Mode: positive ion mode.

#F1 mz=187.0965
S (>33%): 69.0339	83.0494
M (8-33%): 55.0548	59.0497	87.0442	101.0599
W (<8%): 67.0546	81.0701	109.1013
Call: Ion formula C9H15O4+; adduct and structure open. (p = 1.00). Observed at 3.0 min.
Fragment ions: m/z 55.0548 C4H7+ loss of C5H8O4 | m/z 59.0497 C3H7O+ loss of C6H8O3 | m/z 67.0546 C5H7+ loss of C4H8O4 | m/z 69.0339 C4H5O+ loss of C5H10O3 | m/z 81.0701 C6H9+ loss of C3H6O4 | m/z 83.0494 C5H7O+ loss of C4H8O3 | m/z 87.0442 C4H7O2+ loss of C5H8O2 | m/z 101.0599 C5H9O2+ loss of C4H6O2 | m/z 109.1013 C8H13+ loss of CH2O4

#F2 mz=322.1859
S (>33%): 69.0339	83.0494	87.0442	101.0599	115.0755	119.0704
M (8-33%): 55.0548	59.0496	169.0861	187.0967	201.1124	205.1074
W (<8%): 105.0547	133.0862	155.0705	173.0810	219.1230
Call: Ion C14H28NO7+, likely [M+NH4]+ of C14H24O7; structure open. Likely class: Carboxylic acids and derivatives. (p = 1.00). Observed at 3.0 min.
Fragment ions: m/z 55.0548 C4H7+ | m/z 59.0496 C3H7O+ | m/z 69.0339 C4H5O+ | m/z 83.0494 C5H7O+ | m/z 87.0442 C4H7O2+ | m/z 101.0599 C5H9O2+ | m/z 105.0547 C4H9O3+ | m/z 115.0755 C6H11O2+ | m/z 119.0704 C5H11O3+ | m/z 133.0862 C6H13O3+ loss of C8H15NO4 | m/z 155.0705 C8H11O3+ loss of C6H17NO4 | m/z 169.0861 C9H13O3+ loss of C5H15NO4 | m/z 173.0810 C8H13O4+ loss of C6H15NO3 | m/z 187.0967 C9H15O4+ loss of C5H13NO3 | m/z 201.1124 C10H17O4+ loss of C4H11NO3 | m/z 205.1074 C9H17O5+ loss of C5H11NO2 | m/z 219.1230 C10H19O5+ loss of C4H9NO2
Ranked candidates for C14H24O7 [M+NH4]+: COC(=O)CC(C)OC(=O)CC(C)OC(=O)CC(C)OC (0.14) | CCC(CC(=O)OC(C)CC(=O)OC)OC(=O)CC(C)O (in silico) (0.03) | other (0.83)

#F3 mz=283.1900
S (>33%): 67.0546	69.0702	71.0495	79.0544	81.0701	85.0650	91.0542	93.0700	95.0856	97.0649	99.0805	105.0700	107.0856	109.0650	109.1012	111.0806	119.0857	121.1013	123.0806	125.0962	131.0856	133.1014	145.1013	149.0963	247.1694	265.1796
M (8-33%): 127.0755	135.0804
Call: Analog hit: FA 18:2;O3 | [M+H-H2O]+ | delta -28.0313 | -C2H4. Ion formula C16H27O4+. The formula is firmer than the structure. Observed at 2.9 min.
Fragment ions: m/z 67.0546 C5H7+ | m/z 69.0702 C5H9+ | m/z 79.0544 C6H7+ | m/z 81.0701 C6H9+ | m/z 91.0542 C7H7+ loss of C9H20O4 | m/z 93.0700 C7H9+ loss of C9H18O4 | m/z 95.0856 C7H11+ loss of C9H16O4 | m/z 97.0649 C6H9O+ loss of C10H18O3 | m/z 105.0700 C8H9+ loss of C8H18O4 | m/z 107.0856 C8H11+ loss of C8H16O4 | m/z 109.0650 C7H9O+ loss of C9H18O3 | m/z 109.1012 C8H13+ loss of C8H14O4 | m/z 111.0806 C7H11O+ loss of C9H16O3 | m/z 119.0857 C9H11+ loss of C7H16O4 | m/z 121.1013 C9H13+ loss of C7H14O4 | m/z 123.0806 C8H11O+ loss of C8H16O3 | m/z 125.0962 C8H13O+ loss of C8H14O3 | m/z 131.0856 C10H11+ loss of C6H16O4 | m/z 133.1014 C10H13+ loss of C6H14O4 | m/z 135.0804 C9H11O+ loss of C7H16O3 | m/z 145.1013 C11H13+ loss of C5H14O4 | m/z 149.0963 C10H13O+ loss of C6H14O3 | m/z 247.1694 C16H23O2+ loss of 2 H2O | m/z 265.1796 C16H25O3+ loss of H2O

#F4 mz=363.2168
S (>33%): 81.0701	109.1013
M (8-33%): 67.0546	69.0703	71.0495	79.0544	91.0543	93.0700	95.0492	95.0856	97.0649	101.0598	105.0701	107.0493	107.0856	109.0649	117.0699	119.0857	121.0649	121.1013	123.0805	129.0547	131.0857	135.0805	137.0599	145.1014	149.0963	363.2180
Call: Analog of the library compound (CC(=O)OC1C(=O)C(C)=C(CCC(C)CC(=O)O)C2(C)CCCC(C)(C)C12); mass difference -16.0313, -CH4. Ion C21H31O5+, neutral C21H30O5. The link is tentative. Observed at 2.9 min.
Fragment ions: m/z 67.0546 C5H7+ | m/z 69.0703 C5H9+ | m/z 71.0495 C4H7O+ | m/z 79.0544 C6H7+ | m/z 81.0701 C6H9+ | m/z 91.0543 C7H7+ | m/z 93.0700 C7H9+ | m/z 95.0492 C6H7O+ | m/z 95.0856 C7H11+ | m/z 105.0701 C8H9+ | m/z 107.0493 C7H7O+ | m/z 107.0856 C8H11+ | m/z 109.0649 C7H9O+ | m/z 109.1013 C8H13+ | m/z 117.0699 C9H9+ | m/z 119.0857 C9H11+ | m/z 121.0649 C8H9O+ | m/z 121.1013 C9H13+ | m/z 123.0805 C8H11O+ | m/z 131.0857 C10H11+ | m/z 135.0805 C9H11O+ | m/z 145.1014 C11H13+ | m/z 149.0963 C10H13O+ | m/z 363.2180 C21H31O5+ (precursor)

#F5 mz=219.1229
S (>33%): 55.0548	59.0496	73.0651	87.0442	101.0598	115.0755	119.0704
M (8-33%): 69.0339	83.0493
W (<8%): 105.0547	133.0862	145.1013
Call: Ion C10H19O5+, likely [M+H]+ of C10H18O5; structure open. (p = 0.99). Observed at 3.0 min.
Fragment ions: m/z 55.0548 C4H7+ loss of C6H12O5 | m/z 59.0496 C3H7O+ loss of C7H12O4 | m/z 69.0339 C4H5O+ loss of C6H14O4 | m/z 73.0651 C4H9O+ loss of C6H10O4 | m/z 83.0493 C5H7O+ loss of C5H12O4 | m/z 87.0442 C4H7O2+ loss of C6H12O3 | m/z 101.0598 C5H9O2+ loss of C5H10O3 | m/z 105.0547 C4H9O3+ loss of C6H10O2 | m/z 115.0755 C6H11O2+ loss of C4H8O3 | m/z 119.0704 C5H11O3+ loss of C5H8O2 | m/z 133.0862 C6H13O3+ loss of C4H6O2
Ranked candidates for C10H18O5 [M+H]+: 3-(3-hydroxypentanoyloxy)pentanoic acid, CCC(O)CC(=O)OC(CC)CC(=O)O (0.04) | methyl 3-(3-hydroxybutanoyloxy)pentanoate, CCC(CC(=O)OC)OC(=O)CC(C)O (0.04) | 3-(3-hydroxyhexanoyloxy)butanoic acid, CCCC(O)CC(=O)OC(C)CC(=O)O (0.04) | other (0.88)

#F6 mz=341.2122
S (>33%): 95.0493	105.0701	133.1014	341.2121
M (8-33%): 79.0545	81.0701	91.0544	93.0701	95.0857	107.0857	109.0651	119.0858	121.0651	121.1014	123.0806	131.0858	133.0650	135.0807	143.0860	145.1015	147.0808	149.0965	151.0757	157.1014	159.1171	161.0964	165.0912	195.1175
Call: Ion formula C22H29O3+; adduct and structure open. (p = 1.00). Observed at 2.8 min.
Fragment ions: m/z 79.0545 C6H7+ | m/z 81.0701 C6H9+ | m/z 91.0544 C7H7+ | m/z 93.0701 C7H9+ | m/z 95.0493 C6H7O+ | m/z 95.0857 C7H11+ | m/z 105.0701 C8H9+ | m/z 107.0857 C8H11+ | m/z 109.0651 C7H9O+ | m/z 119.0858 C9H11+ | m/z 121.0651 C8H9O+ | m/z 121.1014 C9H13+ | m/z 123.0806 C8H11O+ | m/z 131.0858 C10H11+ | m/z 133.0650 C9H9O+ | m/z 133.1014 C10H13+ | m/z 135.0807 C9H11O+ | m/z 143.0860 C11H11+ loss of C11H18O3 | m/z 145.1015 C11H13+ loss of C11H16O3 | m/z 147.0808 C10H11O+ loss of C12H18O2 | m/z 149.0965 C10H13O+ loss of C12H16O2 | m/z 151.0757 C9H11O2+ loss of C13H18O | m/z 157.1014 C12H13+ loss of C10H16O3 | m/z 159.1171 C12H15+ loss of C10H14O3 | m/z 161.0964 C11H13O+ loss of C11H16O2 | m/z 165.0912 C10H13O2+ loss of C12H16O | m/z 195.1175 C15H15+ loss of C7H14O3 | m/z 341.2121 C22H29O3+ (precursor)

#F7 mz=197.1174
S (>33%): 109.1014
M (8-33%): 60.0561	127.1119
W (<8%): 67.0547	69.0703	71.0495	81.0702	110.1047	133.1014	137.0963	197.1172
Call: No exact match. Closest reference: FA 9:2 ([M+H]+ 155.1067), shifted by +42.0106 (+C2H2O). Likely C11H16O3, observed as [M+H]+. The scaffold is a hypothesis. Observed at 2.8 min.
Fragment ions: m/z 67.0547 C5H7+ loss of C6H10O3 | m/z 69.0703 C5H9+ loss of C6H8O3 | m/z 71.0495 C4H7O+ loss of C7H10O2 | m/z 81.0702 C6H9+ loss of C5H8O3 | m/z 109.1014 C8H13+ loss of C3H4O3 | m/z 137.0963 C9H13O+ loss of C2H4O2 | m/z 197.1172 C11H17O3+ (precursor)

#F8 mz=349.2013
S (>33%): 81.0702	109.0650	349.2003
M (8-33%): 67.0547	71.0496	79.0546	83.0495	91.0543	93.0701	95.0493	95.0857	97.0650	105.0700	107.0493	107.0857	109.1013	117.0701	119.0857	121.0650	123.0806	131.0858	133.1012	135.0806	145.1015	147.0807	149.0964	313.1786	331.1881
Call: Ion formula C20H29O5+; adduct and structure open. (p = 1.00). Observed at 2.8 min.
Fragment ions: m/z 67.0547 C5H7+ | m/z 71.0496 C4H7O+ | m/z 79.0546 C6H7+ | m/z 81.0702 C6H9+ | m/z 83.0495 C5H7O+ | m/z 91.0543 C7H7+ | m/z 93.0701 C7H9+ | m/z 95.0493 C6H7O+ | m/z 95.0857 C7H11+ | m/z 97.0650 C6H9O+ | m/z 105.0700 C8H9+ | m/z 107.0493 C7H7O+ | m/z 107.0857 C8H11+ | m/z 109.0650 C7H9O+ | m/z 109.1013 C8H13+ | m/z 117.0701 C9H9+ | m/z 119.0857 C9H11+ | m/z 121.0650 C8H9O+ | m/z 123.0806 C8H11O+ | m/z 131.0858 C10H11+ | m/z 133.1012 C10H13+ | m/z 135.0806 C9H11O+ | m/z 145.1015 C11H13+ | m/z 147.0807 C10H11O+ | m/z 149.0964 C10H13O+ | m/z 313.1786 C20H25O3+ loss of 2 H2O | m/z 349.2003 C20H29O5+ (precursor)

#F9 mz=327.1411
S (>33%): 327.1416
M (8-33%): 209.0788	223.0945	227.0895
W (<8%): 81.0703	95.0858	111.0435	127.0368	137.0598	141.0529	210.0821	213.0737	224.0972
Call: Ion C14H24NaO7+, likely [M+Na]+ of C14H24O7; structure open. (p = 0.94). Observed at 3.0 min.
Fragment ions: m/z 127.0368 C4H8NaO3+ | m/z 137.0598 C8H9O2+ loss of C6H15NaO5 | m/z 141.0529 C5H10NaO3+ loss of C9H14O4 | m/z 209.0788 C9H14NaO4+ loss of C5H10O3 | m/z 213.0737 C8H14NaO5+ loss of C6H10O2 | m/z 223.0945 C10H16NaO4+ loss of C4H8O3 | m/z 227.0895 C9H16NaO5+ loss of C5H8O2 | m/z 327.1416 C14H24NaO7+ (precursor)

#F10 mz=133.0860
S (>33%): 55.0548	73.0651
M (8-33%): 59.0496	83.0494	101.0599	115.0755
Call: Ion formula C6H13O3+; adduct and structure open. (p = 1.00). Observed at 2.8 min.
Fragment ions: m/z 55.0548 C4H7+ loss of C2H6O3 | m/z 59.0496 C3H7O+ loss of C3H6O2 | m/z 73.0651 C4H9O+ loss of C2H4O2 | m/z 83.0494 C5H7O+ loss of CH6O2 | m/z 101.0599 C5H9O2+ loss of CH4O | m/z 115.0755 C6H11O2+ loss of H2O

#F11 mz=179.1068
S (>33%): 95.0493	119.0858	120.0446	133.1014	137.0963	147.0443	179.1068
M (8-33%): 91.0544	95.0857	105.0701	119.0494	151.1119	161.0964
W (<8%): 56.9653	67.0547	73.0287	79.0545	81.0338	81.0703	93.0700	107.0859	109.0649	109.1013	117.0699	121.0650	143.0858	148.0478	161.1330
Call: Ion formula C11H15O2+; adduct and structure open. (p = 1.00). Observed at 2.8 min.
Fragment ions: m/z 67.0547 C5H7+ loss of C6H8O2 | m/z 73.0287 C3H5O2+ loss of C8H10 | m/z 79.0545 C6H7+ loss of C5H8O2 | m/z 81.0338 C5H5O+ loss of C6H10O | m/z 81.0703 C6H9+ loss of C5H6O2 | m/z 91.0544 C7H7+ loss of C4H8O2 | m/z 93.0700 C7H9+ loss of C4H6O2 | m/z 95.0493 C6H7O+ loss of C5H8O | m/z 95.0857 C7H11+ loss of C4H4O2 | m/z 105.0701 C8H9+ loss of C3H6O2 | m/z 107.0859 C8H11+ loss of C3H4O2 | m/z 109.0649 C7H9O+ loss of C4H6O | m/z 109.1013 C8H13+ loss of C3H2O2 | m/z 117.0699 C9H9+ loss of C2H6O2 | m/z 119.0494 C8H7O+ loss of C3H8O | m/z 119.0858 C9H11+ loss of C2H4O2 | m/z 121.0650 C8H9O+ loss of C3H6O | m/z 133.1014 C10H13+ loss of CH2O2 | m/z 137.0963 C9H13O+ loss of C2H2O | m/z 143.0858 C11H11+ loss of 2 H2O | m/z 151.1119 C10H15O+ loss of CO | m/z 161.0964 C11H13O+ loss of H2O | m/z 179.1068 C11H15O2+ (precursor)

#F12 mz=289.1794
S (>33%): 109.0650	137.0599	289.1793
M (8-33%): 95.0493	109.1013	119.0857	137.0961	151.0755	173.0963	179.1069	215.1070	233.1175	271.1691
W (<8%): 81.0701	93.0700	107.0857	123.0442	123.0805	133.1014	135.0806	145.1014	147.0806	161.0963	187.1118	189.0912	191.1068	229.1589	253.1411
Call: Ion formula C18H25O3+; adduct and structure open. (p = 1.00). Observed at 2.8 min.
Fragment ions: m/z 81.0701 C6H9+ | m/z 93.0700 C7H9+ loss of C11H16O3 | m/z 95.0493 C6H7O+ loss of C12H18O2 | m/z 107.0857 C8H11+ loss of C10H14O3 | m/z 109.0650 C7H9O+ loss of C11H16O2 | m/z 109.1013 C8H13+ loss of C10H12O3 | m/z 119.0857 C9H11+ loss of C9H14O3 | m/z 123.0442 C7H7O2+ loss of C11H18O | m/z 123.0805 C8H11O+ loss of C10H14O2 | m/z 133.1014 C10H13+ loss of C8H12O3 | m/z 135.0806 C9H11O+ loss of C9H14O2 | m/z 137.0599 C8H9O2+ loss of C10H16O | m/z 137.0961 C9H13O+ loss of C9H12O2 | m/z 145.1014 C11H13+ loss of C7H12O3 | m/z 147.0806 C10H11O+ loss of C8H14O2 | m/z 151.0755 C9H11O2+ loss of C9H14O | m/z 161.0963 C11H13O+ loss of C7H12O2 | m/z 173.0963 C12H13O+ loss of C6H12O2 | m/z 179.1069 C11H15O2+ loss of C7H10O | m/z 187.1118 C13H15O+ loss of C5H10O2 | m/z 189.0912 C12H13O2+ loss of C6H12O | m/z 191.1068 C12H15O2+ loss of C6H10O | m/z 215.1070 C14H15O2+ loss of C4H10O | m/z 229.1589 C16H21O+ loss of C2H4O2 | m/z 233.1175 C14H17O3+ loss of C4H8 | m/z 271.1691 C18H23O2+ loss of H2O | m/z 289.1793 C18H25O3+ (precursor)

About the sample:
Source given for the study: environmental samples
Acquired on: Q Exactive
Preparation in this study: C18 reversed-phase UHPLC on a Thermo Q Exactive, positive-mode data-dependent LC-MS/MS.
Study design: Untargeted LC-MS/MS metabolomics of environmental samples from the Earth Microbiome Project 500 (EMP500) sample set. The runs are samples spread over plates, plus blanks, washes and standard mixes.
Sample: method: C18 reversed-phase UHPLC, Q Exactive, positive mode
Project: EMP 500 Metabolomics
Repository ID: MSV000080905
